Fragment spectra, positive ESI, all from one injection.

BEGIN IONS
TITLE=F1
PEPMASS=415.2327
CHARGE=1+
55.055 236 C4H7+
83.086 239 C6H11+
97.101 908 C7H13+
107.086 193 C8H11+
125.096 999 C8H13O+
135.080 147 C9H11O+
171.102 243 C9H15O3+
189.112 773 C9H17O4+
227.128 735 C12H19O4+
415.233 357 precursor
END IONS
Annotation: Ion formula C21H35O8+; adduct and structure open. Confidence 0.94. RT = 3.8 min

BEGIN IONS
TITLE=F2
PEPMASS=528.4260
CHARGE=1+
107.086 85 C8H11+
125.096 67 C8H13O+
135.080 64 C9H11O+
153.091 124 C9H13O2+
170.154 128 C10H20NO+
198.149 999 C11H20NO2+
199.152 122
216.160 88 C11H22NO3+
272.186 81 C14H26NO4+
313.274 107 C19H37O3+
END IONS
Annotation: Ion C30H58NO6+, likely [M+H]+ of C30H57NO6; structure open. Class: Glycerolipids. Confidence 0.99. RT = 7.0 min

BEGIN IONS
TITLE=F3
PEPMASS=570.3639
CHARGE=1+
97.101 295 C7H13+
125.096 430 C8H13O+
189.112 284 C9H17O4+
227.128 835 C12H19O4+
245.138 304 C12H21O5+
273.185 485 C18H25O2+
291.195 358 C18H27O3+
347.222 251 C21H31O4+
365.232 999 C21H33O5+
366.236 262
END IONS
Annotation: Ion C30H52NO9+, likely [M+NH4]+ of C30H48O9; structure open. Confidence 0.99. RT = 5.6 min

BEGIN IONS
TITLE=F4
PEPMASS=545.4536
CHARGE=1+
67.055 167 C5H7+
107.086 383 C8H11+
109.101 293 C8H13+
125.096 242 C8H13O+
135.080 245 C9H11O+
152.107 219 C9H14NO+
170.118 999 C9H16NO2+
229.144 162 C12H21O4+
313.274 158 C19H37O3+
482.384 218 C28H52NO5+
END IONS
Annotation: Ion C30H61N2O6+, likely [M+NH4]+ of C30H57NO6; structure open. Class: Glycerolipids. Confidence 0.94. RT = 6.6 min.
Possible structures for C30H57NO6 [M+NH4]+ (probability): CCCCCCCCCCCCCCCCCC(=O)OC(CO)COC(=O)CCCCCCCC(N)=O (in silico) 0.09; CCCCCCCCCCCCCCCCCC(=O)OCC(CO)OC(=O)CCCCCCCC(N)=O (in silico) 0.06; something else 0.85

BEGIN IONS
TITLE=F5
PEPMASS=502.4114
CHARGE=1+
57.070 283 C4H9+
67.055 449 C5H7+
71.086 180 C5H11+
95.086 209 C7H11+
109.101 999 C8H13+
173.117 202 C9H17O3+
229.144 791 C12H21O4+
313.274 852 C19H37O3+
314.277 207
467.373 310 C28H51O5+
END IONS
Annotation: Best ion formula, uncertain: C28H56NO6+. RT = 7.2 min

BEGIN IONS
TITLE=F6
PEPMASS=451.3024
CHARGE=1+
57.070 97 C4H9+
89.060 346
127.112 148 C8H15O+
133.086 270
149.023 95 C8H5O3+
195.100 230 C9H16NaO3+
206.081 89
239.149 309 C10H23O6+
248.091 307
451.303 999 precursor
END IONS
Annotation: Ion C24H44NaO6+, likely [M+Na]+ of C24H44O6; structure open. Class: Glycerolipids. Confidence 0.96. RT = 6.3 min

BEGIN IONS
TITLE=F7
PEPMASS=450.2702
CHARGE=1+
97.101 313 C7H13+
125.096 474 C8H13O+
171.102 201 C9H15O3+
189.112 398 C9H17O4+
227.128 999 C12H19O4+
228.131 131
245.138 536 C12H21O5+
397.222 110 C21H33O7+
415.233 310 C21H35O8+
416.236 83
END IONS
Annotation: Best ion formula, uncertain: C21H40NO9+. RT = 3.9 min

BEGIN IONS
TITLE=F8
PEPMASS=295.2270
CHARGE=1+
67.055 648 C5H7+
71.086 810 C5H11+
83.086 435 C6H11+
95.086 519 C7H11+
97.101 644 C7H13+
99.080 443 C6H11O+
125.096 749 C8H13O+
151.112 437 C10H15O+
189.112 441
277.216 999 C18H29O2+
END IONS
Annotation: Ion formula C18H31O3+; adduct and structure open. Class: Fatty Acyls. Confidence 0.99. RT = 3.7 min

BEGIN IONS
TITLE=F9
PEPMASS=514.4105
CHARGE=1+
72.045 145 C3H6NO+
95.086 152 C7H11+
111.081 185 C7H11O+
123.080 319 C8H11O+
139.075 457 C8H11O2+
156.138 216 C9H18NO+
161.060 120 C10H9O2+
181.050 210 C9H9O4+
184.133 999 C10H18NO2+
313.274 233 C19H37O3+
END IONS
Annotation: Ion C29H56NO6+, likely [M+H]+ of C29H55NO6; structure open. Class: Glycerolipids. Confidence 0.99. RT = 6.9 min

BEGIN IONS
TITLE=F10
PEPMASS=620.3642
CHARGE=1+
97.101 297 C7H13+
125.096 452 C8H13O+
153.091 130 C9H13O2+
171.102 203 C9H15O3+
189.112 355 C9H17O4+
227.128 999 C12H19O4+
228.131 132
245.138 101 C12H21O5+
397.222 262 C21H33O7+
415.233 358 C21H35O8+
END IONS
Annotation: Best ion formula, uncertain: C30H54NO12+. RT = 4.6 min

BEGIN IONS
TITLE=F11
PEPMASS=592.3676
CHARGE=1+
81.070 143 C6H9+
83.086 141 C6H11+
97.101 757 C7H13+
107.085 163 C8H11+
125.096 999 C8H13O+
153.092 144 C9H13O2+
171.101 270 C9H15O3+
189.112 522 C9H17O4+
227.128 646 C12H19O4+
245.138 440 C12H21O5+
END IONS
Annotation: Ion C29H54NO11+, likely [M+NH4]+ of C29H50O11; structure open. Confidence 0.96. RT = 4.7 min

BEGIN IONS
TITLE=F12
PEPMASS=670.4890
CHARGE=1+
83.086 99 C6H11+
97.101 157 C7H13+
107.086 139 C8H11+
125.096 154 C8H13O+
135.081 150 C9H11O+
152.107 93 C9H14NO+
153.091 103 C9H13O2+
170.118 999 C9H16NO2+
227.128 240 C12H19O4+
414.248 131 C21H36NO7+
END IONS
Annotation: Ion C37H68NO9+, likely [M+H]+ of C37H67NO9; structure open. Confidence 0.96. RT = 7.0 min

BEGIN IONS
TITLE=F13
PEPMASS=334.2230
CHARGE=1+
83.086 632 C6H11+
97.101 234 C7H13+
111.080 436 C7H11O+
125.096 440 C8H13O+
129.091 999 C7H13O2+
157.086 306 C8H13O3+
171.101 145 C9H15O3+
175.097 862 C8H15O4+
189.112 312 C9H17O4+
299.185 155 C16H27O5+
END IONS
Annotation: Ion C16H32NO6+, likely [M+NH4]+ of C16H28O6; structure open. Confidence 0.97. RT = 4.0 min

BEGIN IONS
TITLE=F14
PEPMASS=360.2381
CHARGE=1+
85.029 159 C4H5O2+
95.086 144 C7H11+
149.096 170 C10H13O+
261.185 999 C17H25O2+
262.189 148
279.196 474 C17H27O3+
289.180 239 C18H25O3+
307.191 617 C18H27O4+
308.195 141
325.201 319 C18H29O5+
END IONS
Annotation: Ion C18H34NO6+, likely [M+NH4]+ of C18H30O6; structure open. Confidence 0.96. RT = 4.0 min

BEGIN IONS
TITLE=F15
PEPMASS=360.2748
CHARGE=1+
57.070 247 C4H9+
69.070 415 C5H9+
81.070 582 C6H9+
83.086 354 C6H11+
95.086 619 C7H11+
97.101 421 C7H13+
109.101 516 C8H13+
123.117 247 C9H15+
163.075 351 C10H11O2+
343.248 999 C19H35O5+
END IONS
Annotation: Ion formula C19H38NO5+; adduct and structure open. Confidence 1.00. RT = 5.7 min

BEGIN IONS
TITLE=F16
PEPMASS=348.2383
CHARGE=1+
83.086 77 C6H11+
97.101 244 C7H13+
107.086 64 C8H11+
125.096 425 C8H13O+
143.107 134 C8H15O2+
171.102 403 C9H15O3+
189.112 999 C9H17O4+
190.116 97
313.201 181 C17H29O5+
314.205 43
END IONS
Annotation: Ion C17H34NO6+, likely [M+NH4]+ of C17H30O6; structure open. Class: Fatty Acyls. Confidence 0.98. RT = 4.2 min

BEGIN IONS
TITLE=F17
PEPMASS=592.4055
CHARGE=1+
67.055 462 C5H7+
97.101 582 C7H13+
109.101 413 C8H13+
125.096 626 C8H13O+
171.102 190 C9H15O3+
189.112 386 C9H17O4+
227.128 999 C12H19O4+
245.138 349 C12H21O5+
399.238 872
400.241 280
END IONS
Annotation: Ion C30H58NO10+, likely [M+NH4]+ of C30H54O10; structure open. Confidence 0.92. RT = 6.4 min

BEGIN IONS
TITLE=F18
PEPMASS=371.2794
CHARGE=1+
69.070 115 C5H9+
81.070 118 C6H9+
83.086 80 C6H11+
95.086 123 C7H11+
153.127 102 C10H17O+
183.138 94 C11H19O2+
279.232 76 C18H31O2+
283.263 999 C18H35O2+
284.267 90
353.269 94 C21H37O4+
END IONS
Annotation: Ion formula C21H39O5+; adduct and structure open. Confidence 0.96. RT = 5.3 min

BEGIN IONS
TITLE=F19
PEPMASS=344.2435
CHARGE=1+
81.070 151 C6H9+
121.101 298 C9H13+
135.117 214 C10H15+
255.175 174 C18H23O+
263.201 366 C17H27O2+
273.185 740 C18H25O2+
274.189 159
291.196 999 C18H27O3+
292.199 225
309.206 394 C18H29O4+
END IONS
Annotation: Ion C18H34NO5+, likely [M+NH4]+ of C18H30O5; structure open. Confidence 0.99. RT = 4.2 min

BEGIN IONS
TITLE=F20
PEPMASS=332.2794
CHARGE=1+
67.055 187 C5H7+
81.070 393 C6H9+
95.086 257 C7H11+
109.101 339 C8H13+
121.101 180 C9H13+
155.107 179 C9H15O2+
173.117 190 C9H17O3+
261.222 337 C18H29O+
279.232 999 C18H31O2+
280.235 253
END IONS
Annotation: Ion C18H38NO4+, likely [M+NH4]+ of C18H34O4; structure open. Class: Fatty Acyls. Confidence 0.91. RT = 4.7 min

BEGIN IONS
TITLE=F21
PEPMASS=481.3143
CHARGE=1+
89.060 999
91.890 88
95.086 79 C7H11+
97.065 63 C6H9O+
133.086 557
177.112 138
190.123 169
262.107 92
283.175 301 C12H27O7+
481.313 490 precursor
END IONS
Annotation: Ion C25H46NaO7+, likely [M+Na]+ of C25H46O7; structure open. This ion alone may not settle the call. Confidence 0.91. RT = 6.5 min

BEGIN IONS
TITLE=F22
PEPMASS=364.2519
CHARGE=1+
81.070 222 C6H9+
83.086 135 C6H11+
95.085 272 C7H11+
109.101 125 C8H13+
137.132 178 C10H17+
235.242 289 C17H31+
245.157 133 C13H25O2S+
301.220 297 C17H33O2S+
347.225 999 C18H35O4S+
348.228 182
END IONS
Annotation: Best ion formula, uncertain: C18H38NO4S+. Confidence 0.74. RT = 5.0 min

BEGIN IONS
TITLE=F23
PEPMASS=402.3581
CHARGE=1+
57.070 33
71.086 24
133.065 103 C9H9O+
283.263 999 C18H35O2+
284.267 225
402.358 243 precursor
END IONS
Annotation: Ion formula C23H48NO4+; adduct and structure open. Confidence 0.98. RT = 5.2 min

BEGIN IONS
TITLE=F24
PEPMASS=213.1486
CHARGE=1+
67.055 498 C5H7+
80.050 309
81.070 999 C6H9+
83.086 428 C6H11+
93.070 603 C7H9+
95.086 850 C7H11+
100.112 287
107.085 302 C8H11+
133.101 347 C10H13+
149.133 426 C11H17+
END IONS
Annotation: Formula only (level 4): ion C12H21O3+; adduct uncertain. RT = 3.7 min

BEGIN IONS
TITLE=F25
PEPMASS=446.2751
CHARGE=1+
123.080 148 C8H11O+
125.096 182 C8H13O+
139.075 312 C8H11O2+
184.133 999 C10H18NO2+
189.112 151 C9H17O4+
198.149 847 C11H20NO2+
227.128 728 C12H19O4+
245.138 211 C12H21O5+
413.217 182
428.264 149 C22H38NO7+
END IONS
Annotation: Ion formula C22H40NO8+; adduct and structure open. Confidence 0.99. RT = 3.7 min

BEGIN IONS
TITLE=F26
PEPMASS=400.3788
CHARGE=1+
57.070 64 C4H9+
69.070 21
71.086 31
74.097 35
81.070 25
95.086 28
133.065 24
311.295 999 C20H39O2+
312.298 229
400.379 164 precursor
END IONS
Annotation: Ion formula C24H50NO3+; adduct and structure open. Confidence 0.98. RT = 5.8 min.
Possible structures for C24H50NO3 [M]+ (probability): 2-hydroxyethyl-dimethyl-(2-octadecanoyloxyethyl)azanium, CCCCCCCCCCCCCCCCCC(=O)OCC[N+](C)(C)CCO 0.42; something else 0.58

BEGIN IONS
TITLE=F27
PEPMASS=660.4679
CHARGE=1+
57.070 133 C4H9+
83.086 137 C6H11+
97.101 514 C7H13+
107.086 138 C8H11+
125.096 645 C8H13O+
171.102 234 C9H15O3+
189.112 374 C9H17O4+
227.128 999 C12H19O4+
397.222 252
455.337 328 C26H47O6+
END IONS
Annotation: Ion C35H66NO10+, likely [M+NH4]+ of C35H62O10; structure open. Confidence 0.97. RT = 6.8 min

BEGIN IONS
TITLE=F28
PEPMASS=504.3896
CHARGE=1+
57.070 190 C4H9+
83.086 515 C6H11+
111.080 255 C7H11O+
157.086 264 C8H13O3+
175.097 403 C8H15O4+
213.112 639 C11H17O4+
231.123 602 C11H19O5+
313.274 999 C19H37O3+
314.277 277
469.353 248 C27H49O6+
END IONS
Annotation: Ion C27H54NO7+, likely [M+NH4]+ of C27H50O7; structure open. Class: Glycerolipids. Confidence 0.99. RT = 6.7 min

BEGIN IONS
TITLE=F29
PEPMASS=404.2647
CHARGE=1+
83.086 121 C6H11+
97.101 276 C7H13+
125.096 499 C8H13O+
143.107 104 C8H15O2+
171.102 239 C9H15O3+
189.112 420 C9H17O4+
227.128 207 C12H19O4+
369.227 999 C20H33O6+
370.231 159
387.237 222
END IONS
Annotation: Ion formula C20H38NO7+; adduct and structure open. Confidence 0.98. RT = 4.7 min

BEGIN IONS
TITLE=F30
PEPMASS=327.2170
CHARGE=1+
81.070 306 C6H9+
93.070 339 C7H9+
95.086 260 C7H11+
107.086 244 C8H11+
121.101 561 C9H13+
135.117 401 C10H15+
255.174 239 C18H23O+
263.201 426
273.185 748 C18H25O2+
291.196 999 C18H27O3+
END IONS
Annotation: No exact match. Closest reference: FA 18:2;O3 ([M+H-H2O]+ 311.2217), shifted by +15.9949 (+O). Ion formula C18H31O5+. The formula is firmer than the structure. RT = 4.2 min

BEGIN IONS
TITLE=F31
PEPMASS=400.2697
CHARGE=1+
95.086 78 C7H11+
121.101 147 C9H13+
133.101 76 C10H13+
135.117 110 C10H15+
263.201 92 C17H27O2+
273.185 72 C18H25O2+
291.196 147 C18H27O3+
365.232 999 C21H33O5+
366.236 253
383.243 98 C21H35O6+
END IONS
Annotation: Ion C21H38NO6+, likely [M+NH4]+ of C21H34O6; structure open. Confidence 0.95. RT = 4.8 min

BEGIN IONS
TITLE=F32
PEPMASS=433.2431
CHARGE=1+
97.101 465 C7H13+
107.086 156 C8H11+
125.096 788 C8H13O+
171.101 205 C9H15O3+
189.112 570 C9H17O4+
227.128 999 C12H19O4+
228.131 129
245.138 913 C12H21O5+
397.222 149 C21H33O7+
415.232 249 C21H35O8+
END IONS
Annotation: Best ion formula, uncertain: C21H37O9+. RT = 3.8 min

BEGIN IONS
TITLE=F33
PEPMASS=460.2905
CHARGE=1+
72.045 93 C3H6NO+
107.086 104 C8H11+
125.096 174 C8H13O+
153.091 122 C9H13O2+
170.154 128 C10H20NO+
198.149 999 C11H20NO2+
199.152 132
227.128 111 C12H19O4+
245.138 214 C12H21O5+
272.186 97 C14H26NO4+
END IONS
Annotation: Ion formula C23H42NO8+; adduct and structure open. Confidence 0.99. RT = 3.8 min

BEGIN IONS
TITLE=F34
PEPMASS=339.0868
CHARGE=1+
149.023 152 C8H5O3+
159.044 106 C10H7O2+
189.055 82 C11H9O3+
217.050 999 C12H9O4+
218.053 138
235.076 28
293.081 139 C18H13O4+
294.084 31
311.092 43 C18H15O5+
339.087 142 precursor
END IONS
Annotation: Ion formula C19H15O6+; adduct and structure open. Confidence 1.00. RT = 4.4 min

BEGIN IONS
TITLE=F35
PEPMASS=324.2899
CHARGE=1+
67.055 60 C5H7+
69.070 59 C5H9+
81.070 88 C6H9+
93.070 73 C7H9+
95.086 69 C7H11+
109.101 68 C8H13+
121.101 79 C9H13+
153.128 76 C10H17O+
218.784 62
324.290 999 precursor
END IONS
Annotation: Ion formula C20H38NO2+; adduct and structure open. Confidence 0.99. RT = 5.8 min

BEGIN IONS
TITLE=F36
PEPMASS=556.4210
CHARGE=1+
57.070 172 C4H9+
71.086 206 C5H11+
95.086 295 C7H11+
135.117 363 C10H15+
145.101 194 C11H13+
163.112 683 C11H15O+
227.128 999 C12H19O4+
283.154 232 C15H23O5+
313.274 862 C19H37O3+
314.277 186
END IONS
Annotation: Ion C31H58NO7+, likely [M+NH4]+ of C31H54O7; structure open. Class: Glycerolipids. Confidence 0.98. RT = 7.1 min

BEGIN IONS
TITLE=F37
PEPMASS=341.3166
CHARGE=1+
60.045 86 C2H6NO+
85.076 346 C4H9N2+
86.060 999 C4H8NO+
90.977 84
103.087 459 C4H11N2O+
105.034 62 C7H5O+
145.050 49
163.076 117
281.295 135 C18H37N2+
282.279 165 C18H36NO+
END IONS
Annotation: Ion C20H41N2O2+, likely [M+H]+ of C20H40N2O2; structure open. Confidence 0.96. RT = 5.8 min.
Possible structures for C20H40N2O2 [M+H]+ (probability): CCCCCCCCCCCCCCCC(=O)NCCNC(C)=O (in silico) 0.20; something else 0.80

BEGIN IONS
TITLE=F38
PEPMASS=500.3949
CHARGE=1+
57.070 138 C4H9+
97.101 206 C7H13+
107.086 243 C8H11+
124.112 132 C8H14N+
125.096 261 C8H13O+
135.081 215 C9H11O+
152.107 152 C9H14NO+
153.091 184 C9H13O2+
170.118 999 C9H16NO2+
313.273 233 C19H37O3+
END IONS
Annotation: Ion C28H54NO6+, likely [M+H]+ of C28H53NO6; structure open. Class: Glycerolipids. Confidence 0.96. RT = 6.6 min

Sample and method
Species: Homo sapiens
Acquired on: Q Exactive
Study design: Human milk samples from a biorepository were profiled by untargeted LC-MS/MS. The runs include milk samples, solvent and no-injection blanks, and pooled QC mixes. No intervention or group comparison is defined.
Run details: material: human milk
